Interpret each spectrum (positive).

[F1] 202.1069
52.0341: 48, 53.9289: 51, 62.0606: 59 (C2H8NO+), 63.9650: 49, 80.9478: 69, 82.9447: 67, 84.0445: 83 (C4H6NO+), 84.0809: 76 (C5H10N+),
84.9597: 69, 85.0650: 78 (C5H9O+), 86.0961: 80 (C5H12N+), 94.0736: 78, 95.0853: 98 (C7H11+), 96.0808: 81 (C6H10N+), 102.0911: 337 (C5H12NO+), 113.0593: 83 (C6H9O2+ loss of C3H7NO2),
114.0548: 278 (C5H8NO2+ loss of C4H8O2), 119.0852: 101, 124.0755: 383 (C7H10NO+ loss of C2H6O3), 128.9505: 84, 131.9737: 78, 132.9693: 64, 146.9371: 62, 156.1018: 580 (C8H14NO2+ loss of CH2O2),
161.0962: 95, 162.0067: 108, 178.9568: 70, 179.9557: 67, 184.0968: 999 (C9H14NO3+ loss of H2O), 202.1069: 78 (C9H16NO4+ (precursor))
What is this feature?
Composition C9H16NO4+; not identified further. RT 0.9 min.

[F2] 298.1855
57.0704: 37, 60.0560: 799, 70.0656: 54, 75.9664: 40, 84.0811: 71, 87.0441: 189 (C4H7O2+), 89.0597: 346 (C4H9O2+), 103.0390: 764 (C4H7O3+),
103.0755: 60 (C5H11O2+), 121.0859: 299 (C5H13O3+), 125.0716: 64, 131.0701: 373 (C6H11O3+), 133.0859: 600 (C6H13O3+), 147.0650: 82 (C6H11O4+), 207.1228: 506 (C9H19O5+ loss of C3H9NO2), 235.1183: 392 (C10H19O6+ loss of C2H9NO),
253.1281: 999 (C10H21O7+ loss of C2H7N), 256.9090: 54, 280.1646: 221, 283.2474: 48
What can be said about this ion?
Likely formula C12H24O7 ([M+NH4]+, ion C12H28NO7+). Likely class: Carboxylic acids and derivatives. RT 0.8 min.
Possible structures for C12H24O7 [M+NH4]+ (probability): CCOC(=O)COCCOCCOCCOCCO: 0.48 | not listed: 0.52

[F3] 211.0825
70.0654: 6, 80.9480: 27, 83.0604: 22 (C4H7N2+), 84.0808: 6, 85.0399: 5, 86.0962: 7, 96.0443: 57 (C5H6NO+), 105.0334: 16,
126.0662: 143 (C5H8N3O+ loss of C3H3NO2), 142.0611: 62 (C5H8N3O2+ loss of C3H3NO), 149.0596: 19, 154.0611: 324 (C6H8N3O2+ loss of C2H3NO), 177.0629: 16, 183.0874: 13 (C7H11N4O2+ loss of CO), 194.0897: 61, 196.0590: 15,
211.0826: 999 (C8H11N4O3+ (precursor))
Annotation?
Composition C8H11N4O3+; not identified further. RT 1.2 min.

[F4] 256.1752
84.0809: 19, 84.9598: 17, 89.0597: 999 (C4H9O2+ (piece *CCOCCO)), 90.0630: 22, 107.0701: 36, 133.0860: 601 (C6H13O3+ (piece *CCOCCOCCO)), 134.0890: 16, 151.0964: 59 (C6H15O4+ (piece *OCCOCCOCCO)),
175.1231: 10, 177.1121: 70 (C8H17O4+ (piece *CCOCCOCCOCCO)), 192.0647: 16, 195.1224: 35, 232.9283: 30, 239.1489: 579 (C10H23O6+ loss of NH3), 240.1526: 35, 250.9393: 11
What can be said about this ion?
C10H22O6, seen as [M+NH4]+; assigned to pentaethylene glycol, OCCOCCOCCOCCOCCO. RT 0.8 min.
Possible structures for C10H22O6 [M+NH4]+ (probability): pentaethylene glycol, OCCOCCOCCOCCOCCO: 0.91 | not listed: 0.09

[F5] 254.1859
57.0704: 36, 67.0544: 32, 81.0700: 32, 84.0806: 26, 84.9597: 27, 87.0440: 41 (C4H7O2+), 92.8752: 25, 95.0604: 999 (C5H7N2+),
97.9066: 25, 112.0870: 813 (C5H10N3+), 117.1107: 29, 166.9861: 27, 172.9467: 39, 176.8761: 27, 213.9225: 288, 218.1651: 99 (C13H20N3+ loss of 2 H2O),
231.9319: 56, 236.1757: 596 (C13H22N3O+ loss of H2O), 254.1863: 864 (C13H24N3O2+ (precursor))
Which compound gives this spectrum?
Likely formula C13H23N3O2 ([M+H]+, ion C13H24N3O2+). RT 1.1 min.
Possible structures for C13H23N3O2 [M+H]+ (probability): CCCCCC(O)CC(=O)NCCc1cnc[nH]1 (in silico): 0.14 | not listed: 0.86

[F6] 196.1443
57.0704: 53 (C4H9+), 73.0287: 43, 83.9299: 13, 85.0650: 12 (C5H9O+), 89.0597: 176, 90.0630: 15, 91.0543: 12, 93.0700: 82,
95.0604: 999 (C5H7N2+), 95.0856: 19, 96.0636: 14, 99.0437: 11, 112.0869: 558 (C5H10N3+ loss of C5H8O), 113.9635: 40, 119.9509: 19, 126.9718: 17,
131.9511: 17, 131.9739: 16, 133.0861: 36, 136.0478: 21, 137.0599: 17, 138.0661: 324, 139.0697: 69, 144.9829: 13,
149.9615: 47, 151.0964: 12, 151.9770: 11, 154.1222: 84, 154.9417: 15, 155.1269: 10, 167.9721: 12, 172.9531: 93,
172.9773: 41, 178.1339: 180 (C10H16N3+ loss of H2O), 190.9624: 37, 196.1461: 509 (C10H18N3O+ (precursor))
Which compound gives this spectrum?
[M+H]+ of C10H17N3O; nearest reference CCCCC(=O)NCCc1c[nH]cn1, or a close isomer. RT 0.7 min.

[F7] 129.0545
55.0547: 999 (C4H7+ loss of C2H2O3), 56.0580: 34, 59.0496: 222 (C3H7O+ loss of C3H2O2), 67.0545: 11, 73.0650: 14, 83.0492: 578 (C5H7O+ loss of CH2O2), 84.0447: 12, 84.0525: 24,
84.0808: 30, 88.9524: 13, 97.0076: 33, 101.0597: 397 (C5H9O2+ loss of CO), 102.0628: 13, 111.0440: 136 (C6H7O2+ loss of H2O), 112.1120: 40, 129.0546: 83 (C6H9O3+ (precursor))
What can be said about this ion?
Composition C6H9O3+; not identified further. RT 0.7 min.

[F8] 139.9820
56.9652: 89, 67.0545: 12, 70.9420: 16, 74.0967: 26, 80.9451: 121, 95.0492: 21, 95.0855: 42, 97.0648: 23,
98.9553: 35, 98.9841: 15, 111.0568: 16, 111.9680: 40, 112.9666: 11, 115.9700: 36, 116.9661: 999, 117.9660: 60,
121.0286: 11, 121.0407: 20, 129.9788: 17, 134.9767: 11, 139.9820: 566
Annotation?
No annotation. RT 1.6 min.

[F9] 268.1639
57.0703: 14, 69.0700: 16, 70.0652: 12, 80.9479: 23, 81.0703: 13, 83.0859: 20, 84.0808: 17, 85.8779: 11,
95.0603: 999 (C5H7N2+), 95.0857: 16, 97.1011: 12, 112.0869: 403 (C5H10N3+), 117.0547: 26, 136.0609: 21, 151.9586: 12, 179.9960: 12,
223.1181: 12, 244.8850: 27, 250.1549: 177 (C13H20N3O2+ loss of H2O), 268.1651: 680 (C13H22N3O3+ (precursor))
Which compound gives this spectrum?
Likely formula C13H21N3O3 ([M+H]+, ion C13H22N3O3+). Likely class: Fatty Acyls. RT 1.2 min.
Possible structures for C13H21N3O3 [M+H]+ (probability): O=C(O)CCCCCCC(=O)NCCc1cnc[nH]1 (in silico): 0.18 | not listed: 0.82

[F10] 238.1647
73.0286: 46 (C3H5O2+), 84.0808: 72, 86.0963: 57, 89.0598: 946 (C4H9O2+), 100.9071: 32, 133.0861: 999 (C6H13O3+), 163.0755: 35, 173.8339: 39,
192.9491: 46, 196.0604: 80, 221.1384: 293 (C10H21O5+ loss of NH3)
Which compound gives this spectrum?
Composition C10H24NO5+; not identified further. RT 1.6 min.

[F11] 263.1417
56.0500: 382 (C3H6N+), 61.0111: 101 (C2H5S+), 74.0603: 40 (C3H8NO+), 84.9600: 14, 86.0966: 88 (C5H12N+), 97.9121: 12, 104.0529: 999 (C4H10NS+), 105.0562: 13,
132.1019: 69 (C6H14NO2+), 169.1332: 18, 172.1156: 20, 189.0742: 16, 215.1390: 83 (C10H19N2O3+ loss of CH4S), 217.1367: 80 (C10H21N2OS+ loss of CH2O2), 220.9690: 14, 222.9008: 13,
240.9099: 24, 263.1405: 109 (C11H23N2O3S+ (precursor))
Identity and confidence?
Likely formula C11H22N2O3S ([M+H]+, ion C11H23N2O3S+). RT 1.4 min.
Possible structures for C11H22N2O3S [M+H]+ (probability): methionylisoleucine, CCC(C)C(NC(=O)C(N)CCSC)C(=O)O: 0.42 | Met-Leu, CSCCC(N)C(=O)NC(CC(C)C)C(=O)O: 0.17 | not listed: 0.41

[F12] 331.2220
58.9119: 23, 66.0290: 25, 70.0651: 29, 84.0809: 811 (C5H10N+), 129.1029: 33, 130.0862: 999 (C6H12NO2+), 149.0597: 307 (C9H9O2+), 184.1338: 30,
261.0985: 39, 267.2040: 35, 268.1898: 262 (C15H26NO3+ loss of CH5NO2), 308.8989: 150, 331.2225: 843 (C16H31N2O5+ (precursor))
Which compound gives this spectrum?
Likely formula C16H30N2O5 ([M+H]+, ion C16H31N2O5+). RT 1.3 min.
Possible structures for C16H30N2O5 [M+H]+ (probability): NC(CCCCNC(=O)CCCCCCCCC(=O)O)C(=O)O (in silico): 0.12 | NCCCCC(NC(=O)CCCCCCCCC(=O)O)C(=O)O (in silico): 0.07 | not listed: 0.81

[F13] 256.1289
51.0571: 13, 57.0702: 23, 70.0654: 999 (C4H8N+), 81.0701: 18, 84.9597: 66, 89.0596: 81 (C4H9O2+), 130.9480: 14, 133.0859: 68 (C6H13O3+),
139.0863: 98 (C7H11N2O+), 167.0815: 22, 176.9380: 82, 200.9176: 18, 204.9332: 66, 211.1082: 160 (C10H15N2O3+ loss of CH3NO), 222.9433: 35, 228.1820: 55,
228.9108: 20, 232.9283: 109, 239.1488: 57, 250.9387: 78, 256.1292: 265 (C11H18N3O4+ (precursor))
Annotation?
Composition C11H18N3O4+; not identified further. RT 1.4 min.

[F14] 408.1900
54.0523: 47, 72.0809: 45, 89.0598: 999 (C4H9O2+), 108.9954: 307 (C2H5O3S+), 117.8726: 49, 133.0860: 710 (C6H13O3+), 142.9036: 53, 149.0236: 85 (C8H5O3+),
153.0215: 796 (C4H9O4S+), 171.0323: 68 (C4H11O5S+), 177.1115: 92 (C8H17O4+), 197.0480: 235 (C6H13O5S+), 241.0746: 254, 285.1011: 65, 301.1162: 64, 391.1642: 240 (C14H31O10S+ loss of NH3),
397.9971: 53
Identity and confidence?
Likely formula C14H30O10S ([M+NH4]+, ion C14H34NO10S+). RT 1.1 min.
Possible structures for C14H30O10S [M+NH4]+ (probability): O=S(=O)(O)CCOCCOCCOCCOCCOCCOCCO (in silico): 0.19 | not listed: 0.81

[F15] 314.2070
55.9749: 26, 70.0653: 39 (C4H8N+), 72.0810: 47 (C4H10N+), 84.0809: 56 (C5H10N+), 86.0965: 61 (C5H12N+), 95.0601: 52 (C5H7N2+), 105.0336: 65 (C7H5O+), 109.0699: 29,
110.0713: 431 (C5H8N3+), 112.0868: 70 (C5H10N3+), 125.0965: 37 (C8H13O+), 149.0597: 876 (C9H9O2+), 156.0768: 141 (C6H10N3O2+), 223.1071: 36, 225.8675: 39, 256.9878: 30,
267.1969: 30, 268.2002: 284, 314.2071: 999 (C15H28N3O4+ (precursor))
Annotation?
Likely formula C15H27N3O4 ([M+H]+, ion C15H28N3O4+). RT 1.0 min.
Possible structures for C15H27N3O4 [M+H]+ (probability): Val-Val-Pro, CC(C)C(N)C(=O)NC(C(=O)N1CCCC1C(=O)O)C(C)C: 0.28 | not listed: 0.72

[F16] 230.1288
55.0546: 22 (C4H7+), 60.0561: 27, 70.0653: 20 (C4H8N+), 72.0810: 486 (C4H10N+), 83.0854: 14, 84.0445: 21 (C4H6NO+), 84.0808: 33 (C5H10N+), 84.9600: 15,
86.0964: 100 (C5H12N+), 91.0541: 98 (C7H7+), 95.0603: 999 (C5H7N2+), 96.0635: 19, 112.0506: 135, 112.0868: 505 (C5H10N3+), 116.0706: 81, 128.9517: 16,
132.1016: 18, 171.0376: 15, 199.1023: 17, 212.1187: 121 (C13H14N3+ loss of H2O), 230.1288: 559 (C13H16N3O+ (precursor))
Identity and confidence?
Level 3: related to FA 9:4 amide of histamine, with -CH2 (-14.0157 Da). Formula C13H15N3O, [M+H]+. Most simply one CH2 fewer (demethylated form or lower homolog), position undetermined. The formula is firmer than the structure. RT 1.0 min.

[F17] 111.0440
55.0183: 81 (C3H3O+ loss of C3H4O), 55.0547: 999 (C4H7+ loss of C2O2), 56.0581: 17, 56.9652: 97, 65.0389: 21, 67.0545: 34, 69.0338: 17, 70.0128: 16,
77.9989: 16, 79.0180: 168 (C5H3O+ loss of CH4O), 83.0492: 913 (C5H7O+ loss of CO), 84.0525: 24, 87.0041: 382, 88.0042: 55, 88.0231: 129, 96.0092: 53,
97.0095: 34, 111.0440: 55 (C6H7O2+ (precursor))
Annotation?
Composition C6H7O2+; not identified further. RT 0.7 min.
Possible structures (probability): 4-hydroxy-3-methoxycyclopent-2-en-1-one, COC1=CC(=O)CC1O as [M+H-H2O]+: 0.20 | Hydroquinone, Oc1ccc(O)cc1 as [M+H]+: 0.07 | not listed: 0.73

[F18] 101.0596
55.0547: 999 (C4H7+ loss of CH2O2), 56.0581: 24, 56.9652: 280, 57.0703: 11, 59.0496: 308 (C3H7O+ loss of C2H2O), 59.0608: 111, 60.0448: 24, 60.0560: 117,
60.9580: 14, 70.0129: 23, 79.0180: 184, 81.0145: 10, 83.0492: 198 (C5H7O+ loss of H2O), 83.0856: 25, 88.0232: 109, 89.0020: 25,
97.0075: 11, 98.0073: 16, 101.0597: 426 (C5H9O2+ (precursor))
Best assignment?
Composition C5H9O2+; not identified further. May be an in-source fragment. RT 0.8 min.

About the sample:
Organism or sample type: Homo sapiens
Mass spectrometer: Q Exactive
Preparation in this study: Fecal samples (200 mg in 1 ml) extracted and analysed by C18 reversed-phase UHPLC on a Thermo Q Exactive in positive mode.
Treatment: stored in buffer
Material: stool
Method: C18 RP UHPLC positive, Q Exactive
Data set: Neurogerm Core buffer-stored samples.
Keywords: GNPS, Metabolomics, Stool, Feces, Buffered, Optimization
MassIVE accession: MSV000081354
